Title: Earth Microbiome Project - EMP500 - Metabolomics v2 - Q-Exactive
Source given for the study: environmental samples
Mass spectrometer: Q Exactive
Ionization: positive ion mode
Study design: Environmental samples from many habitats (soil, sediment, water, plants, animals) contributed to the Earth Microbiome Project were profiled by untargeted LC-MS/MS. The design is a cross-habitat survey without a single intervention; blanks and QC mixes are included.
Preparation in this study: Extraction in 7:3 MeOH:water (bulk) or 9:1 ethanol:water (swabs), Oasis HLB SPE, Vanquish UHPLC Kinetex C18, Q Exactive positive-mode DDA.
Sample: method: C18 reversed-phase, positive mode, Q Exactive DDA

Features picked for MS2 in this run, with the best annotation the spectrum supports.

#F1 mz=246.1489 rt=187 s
69.0338 <4.2> C4H5O+, 83.0495 <5.1> C5H7O+, 109.0285 <6.5> C6H5O2+, 126.0999 <3.5>, 145.1011 <3.3>, 149.0959 <6.2> C10H13O+, 159.1169 <6.8>, 162.0912 <8.4> C10H12NO+, 173.0959 <6.6> C12H13O+, 173.1328 <5.5>, 183.1169 <3.4> C14H15+, 186.1028 <3.8>, 187.0757 <4.0> C12H11O2+, 187.1119 <23.8> C13H15O+, 190.0862 <63.0> C11H12NO2+, 200.0703 <4.2>, 200.1070 <12.6> C13H14NO+, 201.1276 <14.9> C14H17O+, 228.1020 <9.2>, 228.1373 <7.0>, 229.1225 <23.8> C15H17O2+, 246.1495 <100.0> C15H20NO2+ (precursor)
Interpretation: The ion is C15H20NO2+. Estimated probability 0.98.

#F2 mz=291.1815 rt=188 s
105.0699 <4.1> C8H9+, 109.0649 <4.2> C7H9O+, 114.1026 <15.1> C5H12N3+, 115.0866 <6.2> C5H11N2O+, 119.0855 <4.1> C9H11+, 123.0806 <4.4> C8H11O+, 133.0645 <4.3> C9H9O+, 135.0806 <4.9> C9H11O+, 145.1014 <4.3>, 149.0961 <4.0> C10H13O+, 157.1004 <4.8>, 161.0598 <100.0> C10H9O2+, 161.0955 <5.2> C11H13O+, 171.1174 <4.8>, 185.1323 <4.9>, 227.1422 <4.6>, 231.1390 <4.9>, 232.1333 <5.8> C14H18NO2+, 245.1537 <5.8>, 273.1494 <9.1>, 274.1551 <11.2> C15H20N3O2+, 291.1821 <42.7> C15H23N4O2+ (precursor)
Interpretation: Ion C15H23N4O2+; neutral C15H22N4O2, RDBE 7; structure open.

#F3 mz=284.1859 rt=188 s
55.0184 <8.9> C3H3O+, 67.0546 <10.8> C5H7+, 69.0338 <21.7> C4H5O+, 69.0702 <24.1> C5H9+, 81.0701 <10.5> C6H9+, 87.0443 <15.6> C4H7O2+, 96.0445 <100.0> C5H6NO+, 109.1017 <9.1> C8H13+, 114.0550 <93.5> C5H8NO2+, 124.0396 <9.4> C6H6NO2+, 142.0502 <9.0> C6H8NO3+, 153.1279 <17.3> C10H17O+, 156.0655 <40.0> C7H10NO3+, 160.0610 <10.6> C6H10NO4+, 191.0939 <8.5>, 192.0479 <42.7>, 200.0347 <8.6>, 246.0406 <14.7>, 248.1643 <19.9> C15H22NO2+, 256.0981 <8.4>, 266.0853 <34.6>, 266.1756 <29.3> C15H24NO3+
Interpretation: The ion is C15H26NO4+. Estimated probability 0.99.

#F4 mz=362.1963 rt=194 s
172.0754 <2.3>, 174.0913 <2.5>, 190.0862 <2.2>, 202.0859 <4.1> C12H12NO2+, 204.1018 <2.6> C12H14NO2+, 205.0733 <2.9>, 206.0813 <3.8> C11H12NO3+, 218.0815 <5.3> C12H12NO3+, 219.0889 <2.6>, 220.0969 <12.7> C12H14NO3+, 228.1019 <5.2> C14H14NO2+, 230.0814 <9.2> C13H12NO3+, 248.0918 <32.6> C13H14NO4+, 266.1022 <12.2> C13H16NO5+, 282.1488 <2.6> C18H20NO2+, 288.1587 <2.7> C17H22NO3+, 298.1806 <3.2> C19H24NO2+, 308.1646 <8.2> C20H22NO2+, 316.1911 <2.0>, 326.1753 <27.5> C20H24NO3+, 344.1859 <64.7> C20H26NO4+, 362.1964 <100.0> C20H28NO5+ (precursor)
Interpretation: C20H28NO5+; most likely C20H27NO5 as [M+H]+. No structure assigned. Estimated probability 0.86.

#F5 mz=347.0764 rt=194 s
93.0701 <16.3> C7H9+, 95.0855 <15.8>, 99.0441 <15.0> C5H7O2+, 107.0855 <21.0>, 109.0649 <16.0> C7H9O+, 109.1012 <15.3>, 111.0806 <15.3>, 119.0854 <18.1> C9H11+, 123.0804 <18.2>, 135.0806 <19.5> C9H11O+, 145.1013 <15.0>, 149.0962 <19.3>, 151.0756 <16.7> C9H11O2+, 173.0963 <15.4>, 277.0331 <27.5>, 283.1704 <19.1>, 285.0397 <100.0> C15H9O6+, 301.0690 <25.3>, 303.0501 <83.6> C15H11O7+, 329.0652 <36.0> C17H13O7+, 329.1766 <29.2>, 347.0766 <64.5> C17H15O8+ (precursor)
Interpretation: The ion is C17H15O8+. Estimated probability 0.98.
